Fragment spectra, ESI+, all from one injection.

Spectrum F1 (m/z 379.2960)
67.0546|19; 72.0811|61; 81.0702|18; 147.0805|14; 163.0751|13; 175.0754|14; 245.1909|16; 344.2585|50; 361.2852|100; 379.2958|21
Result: C22H39N2O3+; most likely C22H38N2O3 as [M+H]+. No structure assigned. (p = 0.89). tR 274 s.
Annotated peaks: 67.0546 C5H7+ | 72.0811 C4H10N+ | 81.0702 C6H9+ | 147.0805 C10H11O+ | 163.0751 C10H11O2+ | 175.0754 C11H11O2+ | 245.1909 C17H25O+ loss of C5H14N2O2 | 344.2585 C22H34NO2+ loss of H2O + NH3 | 361.2852 C22H37N2O2+ loss of H2O | 379.2958 C22H39N2O3+ precursor

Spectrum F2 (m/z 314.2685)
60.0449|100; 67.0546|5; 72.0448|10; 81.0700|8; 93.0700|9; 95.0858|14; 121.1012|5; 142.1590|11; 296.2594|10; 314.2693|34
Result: Ion formula C18H36NO3+; adduct and structure open. (p = 1.00). tR 275 s.
Annotated peaks: 60.0449 C2H6NO+ | 67.0546 C5H7+ | 72.0448 C3H6NO+ | 81.0700 C6H9+ | 93.0700 C7H9+ | 95.0858 C7H11+ | 121.1012 C9H13+ loss of C9H23NO3 | 142.1590 C9H20N+ loss of C9H16O3 | 296.2594 C18H34NO2+ loss of H2O | 314.2693 C18H36NO3+ precursor

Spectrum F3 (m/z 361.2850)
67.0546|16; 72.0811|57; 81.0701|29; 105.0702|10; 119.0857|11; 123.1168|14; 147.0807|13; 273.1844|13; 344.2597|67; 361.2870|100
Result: Ion formula probably C22H37N2O2+. (p = 0.52). tR 277 s.
Annotated peaks: 67.0546 C5H7+ | 72.0811 C4H10N+ | 81.0701 C6H9+ | 105.0702 C8H9+ | 119.0857 C9H11+ | 123.1168 C9H15+ | 147.0807 C10H11O+ | 273.1844 C18H25O2+ loss of C4H12N2 | 344.2597 C22H34NO2+ loss of NH3 | 361.2870 C22H37N2O2+ precursor

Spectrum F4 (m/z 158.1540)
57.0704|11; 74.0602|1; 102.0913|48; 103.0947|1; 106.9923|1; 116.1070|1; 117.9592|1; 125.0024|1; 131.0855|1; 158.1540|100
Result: C9H20NO+; most likely C9H19NO as [M+H]+. No structure assigned. (p = 0.98). tR 277 s.
Annotated peaks: 57.0704 C4H9+ loss of C5H11NO | 102.0913 C5H12NO+ loss of C4H8 | 158.1540 C9H20NO+ precursor

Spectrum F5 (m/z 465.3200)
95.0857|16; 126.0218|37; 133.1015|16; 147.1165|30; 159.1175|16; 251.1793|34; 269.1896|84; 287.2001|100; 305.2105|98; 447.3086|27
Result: C27H45O6+; most likely C27H44O6 as [M+H]+. No structure assigned. Likely class: Steroids and steroid derivatives. (p = 0.94). tR 280 s.
Annotated peaks: 95.0857 C7H11+ | 133.1015 C10H13+ | 147.1165 C11H15+ | 159.1175 C12H15+ | 251.1793 C19H23+ | 287.2001 C19H27O2+ loss of C8H18O4 | 305.2105 C19H29O3+ loss of C8H16O3

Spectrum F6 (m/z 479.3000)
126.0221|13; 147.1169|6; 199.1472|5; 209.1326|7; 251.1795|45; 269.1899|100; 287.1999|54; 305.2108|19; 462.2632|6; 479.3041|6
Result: C27H43O7+; most likely C27H42O7 as [M+H]+. No structure assigned. Likely class: Steroids and steroid derivatives. (p = 0.96). tR 284 s.
Annotated peaks: 147.1169 C11H15+ | 199.1472 C15H19+ | 209.1326 C16H17+ | 251.1795 C19H23+ | 269.1899 C19H25O+ | 287.1999 C19H27O2+ loss of C8H16O5 | 305.2108 C19H29O3+ loss of C8H14O4 | 479.3041 C27H43O7+ precursor

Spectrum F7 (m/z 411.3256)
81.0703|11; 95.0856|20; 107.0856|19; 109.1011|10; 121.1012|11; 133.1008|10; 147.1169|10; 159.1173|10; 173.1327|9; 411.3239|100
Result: Ion formula C28H43O2+; adduct and structure open. (p = 1.00). tR 286 s.
Candidates for C28H44O3 [M+H-H2O]+, with the chance of each: Ergosterol peroxide, CC(C)C(C)C=CC(C)C1CCC2C1(C)CCC1C23C=CC2(CC(O)CCC12C)OO3 22% | something else 78%
Annotated peaks: 81.0703 C6H9+ | 95.0856 C7H11+ | 107.0856 C8H11+ | 109.1011 C8H13+ | 121.1012 C9H13+ | 133.1008 C10H13+ | 147.1169 C11H15+ | 159.1173 C12H15+ | 173.1327 C13H17+ | 411.3239 C28H43O2+ precursor

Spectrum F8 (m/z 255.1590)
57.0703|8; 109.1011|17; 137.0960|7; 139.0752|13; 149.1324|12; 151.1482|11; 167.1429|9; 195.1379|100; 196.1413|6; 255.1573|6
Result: Ion formula C14H23O4+; adduct and structure open. (p = 0.99). tR 287 s.
Annotated peaks: 57.0703 C4H9+ loss of C10H14O4 | 109.1011 C8H13+ loss of C6H10O4 | 137.0960 C9H13O+ loss of C5H10O3 | 139.0752 C8H11O2+ loss of C6H12O2 | 149.1324 C11H17+ loss of C3H6O4 | 151.1482 C11H19+ loss of C3H4O4 | 167.1429 C11H19O+ loss of C3H4O3 | 195.1379 C12H19O2+ loss of C2H4O2 | 255.1573 C14H23O4+ precursor

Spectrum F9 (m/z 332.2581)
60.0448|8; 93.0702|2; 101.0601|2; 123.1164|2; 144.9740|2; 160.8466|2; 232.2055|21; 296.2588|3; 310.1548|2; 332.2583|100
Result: Ion formula C21H34NO2+; adduct and structure open. (p = 1.00). tR 289 s.
Candidates for C21H33NO2 [M+H]+, with the chance of each: CC=C(C)C(=O)OC1CC2CC(C)CC34C2CCCN3CCCC14 (in silico) 11% | something else 89%
Annotated peaks: 60.0448 C2H6NO+ | 93.0702 C7H9+ | 101.0601 C5H9O2+ | 123.1164 C9H15+ | 232.2055 C16H26N+ loss of C5H8O2 | 332.2583 C21H34NO2+ precursor

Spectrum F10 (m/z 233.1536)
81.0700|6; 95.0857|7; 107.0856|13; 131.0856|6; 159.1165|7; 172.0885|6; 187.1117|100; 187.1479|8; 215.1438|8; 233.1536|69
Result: Ion formula C15H21O2+; adduct and structure open. (p = 0.99). tR 291 s.
Annotated peaks: 81.0700 C6H9+ loss of C9H12O2 | 95.0857 C7H11+ loss of C8H10O2 | 107.0856 C8H11+ loss of C7H10O2 | 131.0856 C10H11+ loss of C5H10O2 | 159.1165 C12H15+ loss of C3H6O2 | 187.1117 C13H15O+ loss of C2H6O | 187.1479 C14H19+ loss of CH2O2 | 215.1438 C15H19O+ loss of H2O | 233.1536 C15H21O2+ precursor

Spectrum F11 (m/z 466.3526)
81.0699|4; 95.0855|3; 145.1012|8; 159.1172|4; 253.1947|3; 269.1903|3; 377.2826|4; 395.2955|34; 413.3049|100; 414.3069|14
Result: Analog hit: trihydroxycholestanoic acid | CC(CCCC(C)C1CCC2C3C(O)CC4CC(O)CCC4(C)C3CC(O)C12C)C(=O)O | [M+NH4]+ | delta -2.0157 | -H2. So [M+NH4]+ of C27H44O5. The formula is firmer than the structure. tR 295 s.
Annotated peaks: 81.0699 C6H9+ | 95.0855 C7H11+ | 145.1012 C11H13+ | 159.1172 C12H15+ | 253.1947 C19H25+ | 377.2826 C27H37O+ loss of H11NO4 | 395.2955 C27H39O2+ loss of H9NO3 | 413.3049 C27H41O3+ loss of 2 H2O + NH3

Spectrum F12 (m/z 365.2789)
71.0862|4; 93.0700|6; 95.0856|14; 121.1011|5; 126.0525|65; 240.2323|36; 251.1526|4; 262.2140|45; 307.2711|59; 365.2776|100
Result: Lauramidopropyl betaine, CCCCCCCCCCCC(=O)NCCC[N+](C)(C)CC(=O)[O-] or a close isomer (C19H38N2O3, [M+Na]+). Likely class: Carboxylic acids and derivatives. (p = 0.91). tR 296 s.
Candidates for C19H38N2O3 [M+Na]+, with the chance of each: Lauramidopropyl betaine, CCCCCCCCCCCC(=O)NCCC[N+](C)(C)CC(=O)[O-] 91% | something else 9%
Annotated peaks: 71.0862 C5H11+ | 93.0700 C7H9+ | 95.0856 C7H11+ | 121.1011 C9H13+ | 126.0525 C4H9NNaO2+ | 240.2323 C15H30NO+ loss of C4H8NNaO2 | 262.2140 C15H29NNaO+ loss of C4H9NO2 | 307.2711 C17H36N2NaO+ loss of C2H2O2 | 365.2776 C19H38N2NaO3+ precursor

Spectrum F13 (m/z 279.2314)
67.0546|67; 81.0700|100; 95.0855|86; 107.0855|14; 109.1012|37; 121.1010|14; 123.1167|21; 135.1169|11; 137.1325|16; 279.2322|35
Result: Ion formula C18H31O2+; adduct and structure open. Likely class: Fatty Acyls. (p = 1.00). tR 297 s.
Annotated peaks: 67.0546 C5H7+ | 81.0700 C6H9+ loss of C12H22O2 | 95.0855 C7H11+ loss of C11H20O2 | 107.0855 C8H11+ loss of C10H20O2 | 109.1012 C8H13+ loss of C10H18O2 | 121.1010 C9H13+ loss of C9H18O2 | 123.1167 C9H15+ loss of C9H16O2 | 135.1169 C10H15+ loss of C8H16O2 | 137.1325 C10H17+ loss of C8H14O2 | 279.2322 C18H31O2+ precursor

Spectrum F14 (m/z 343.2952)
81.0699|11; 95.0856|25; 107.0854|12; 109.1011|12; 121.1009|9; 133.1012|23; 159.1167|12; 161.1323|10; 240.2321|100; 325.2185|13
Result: Ion formula C19H39N2O3+; adduct and structure open. Likely class: Carboxylic acids and derivatives. (p = 1.00). tR 297 s.
Annotated peaks: 81.0699 C6H9+ | 95.0856 C7H11+ | 107.0854 C8H11+ | 109.1011 C8H13+ | 121.1009 C9H13+ | 133.1012 C10H13+ | 159.1167 C12H15+ loss of C7H24N2O3 | 161.1323 C12H17+ loss of C7H22N2O3 | 240.2321 C15H30NO+ loss of C4H9NO2

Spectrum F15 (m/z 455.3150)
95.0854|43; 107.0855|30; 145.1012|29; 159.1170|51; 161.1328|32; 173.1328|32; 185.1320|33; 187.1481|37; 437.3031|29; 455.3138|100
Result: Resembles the [M+H-H2O]+ spectrum of Asiatic Acid (CC1CCC2(C(=O)O)CCC3(C)C(=CCC4C5(C)CC(O)C(O)C(C)(CO)C5CCC43C)C2C1C, m/z 471.3469); the precursor differs by -CH4. That gives C29H43O4+. Treat the relationship as a lead only. tR 298 s.
Annotated peaks: 95.0854 C7H11+ | 107.0855 C8H11+ | 145.1012 C11H13+ | 159.1170 C12H15+ | 161.1328 C12H17+ | 173.1328 C13H17+ | 185.1320 C14H17+ | 187.1481 C14H19+ | 455.3138 C29H43O4+ precursor

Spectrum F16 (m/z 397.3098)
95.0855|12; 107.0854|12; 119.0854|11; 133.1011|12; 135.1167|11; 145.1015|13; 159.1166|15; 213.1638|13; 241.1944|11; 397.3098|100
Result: Ion formula C27H41O2+; adduct and structure open. Likely class: Steroids and steroid derivatives. (p = 1.00). tR 299 s.
Annotated peaks: 95.0855 C7H11+ | 107.0854 C8H11+ | 119.0854 C9H11+ | 133.1011 C10H13+ | 135.1167 C10H15+ | 145.1015 C11H13+ | 159.1166 C12H15+ | 213.1638 C16H21+ loss of C11H20O2 | 241.1944 C18H25+ loss of C9H16O2 | 397.3098 C27H41O2+ precursor

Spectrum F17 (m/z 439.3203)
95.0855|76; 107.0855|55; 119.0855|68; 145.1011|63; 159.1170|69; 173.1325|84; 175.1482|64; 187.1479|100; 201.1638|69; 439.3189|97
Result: Ion formula C29H43O3+; adduct and structure open. (p = 1.00). tR 299 s.
Annotated peaks: 95.0855 C7H11+ | 107.0855 C8H11+ | 119.0855 C9H11+ | 145.1011 C11H13+ | 159.1170 C12H15+ | 173.1325 C13H17+ | 175.1482 C13H19+ | 187.1479 C14H19+ | 201.1638 C15H21+ | 439.3189 C29H43O3+ precursor

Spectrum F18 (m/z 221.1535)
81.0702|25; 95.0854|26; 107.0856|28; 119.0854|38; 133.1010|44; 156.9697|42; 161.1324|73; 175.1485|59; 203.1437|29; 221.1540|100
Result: Ion formula C14H21O2+; adduct and structure open. (p = 1.00). tR 303 s.
Annotated peaks: 81.0702 C6H9+ loss of C8H12O2 | 95.0854 C7H11+ loss of C7H10O2 | 107.0856 C8H11+ loss of C6H10O2 | 119.0854 C9H11+ loss of C5H10O2 | 133.1010 C10H13+ loss of C4H8O2 | 161.1324 C12H17+ loss of C2H4O2 | 175.1485 C13H19+ loss of CH2O2 | 203.1437 C14H19O+ loss of H2O | 221.1540 C14H21O2+ precursor

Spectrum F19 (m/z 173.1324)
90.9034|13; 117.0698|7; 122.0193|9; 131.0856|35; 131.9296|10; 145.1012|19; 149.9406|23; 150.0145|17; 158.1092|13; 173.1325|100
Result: Ion formula C13H17+; adduct and structure open. (p = 0.99). tR 303 s.
Annotated peaks: 117.0698 C9H9+ loss of C4H8 | 131.0856 C10H11+ loss of C3H6 | 145.1012 C11H13+ loss of C2H4 | 158.1092 C12H14+• | 173.1325 C13H17+ precursor

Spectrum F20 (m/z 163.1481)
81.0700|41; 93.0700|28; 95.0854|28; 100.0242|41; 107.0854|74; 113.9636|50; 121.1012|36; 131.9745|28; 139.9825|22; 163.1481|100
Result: Ion formula C12H19+; adduct and structure open. (p = 0.99). tR 304 s.
Annotated peaks: 81.0700 C6H9+ loss of C6H10 | 93.0700 C7H9+ loss of C5H10 | 95.0854 C7H11+ loss of C5H8 | 107.0854 C8H11+ loss of C4H8 | 121.1012 C9H13+ loss of C3H6 | 163.1481 C12H19+ precursor

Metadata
Organism: Mus musculus
Instrument: Q Exactive
Preparation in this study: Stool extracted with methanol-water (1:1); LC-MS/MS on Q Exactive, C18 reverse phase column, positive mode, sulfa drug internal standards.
Run details: method: C18 reverse phase, positive mode, Q Exactive; extract: methanol-water (1:1); sleep: sleep deprivation; strain: C57BL/6N; treatment: MV; latitude and longitude as deposited: 42.06 N, 87.67 W; material: stool; time: pre sleep deprivation
Dataset: ONR Primary - Stool
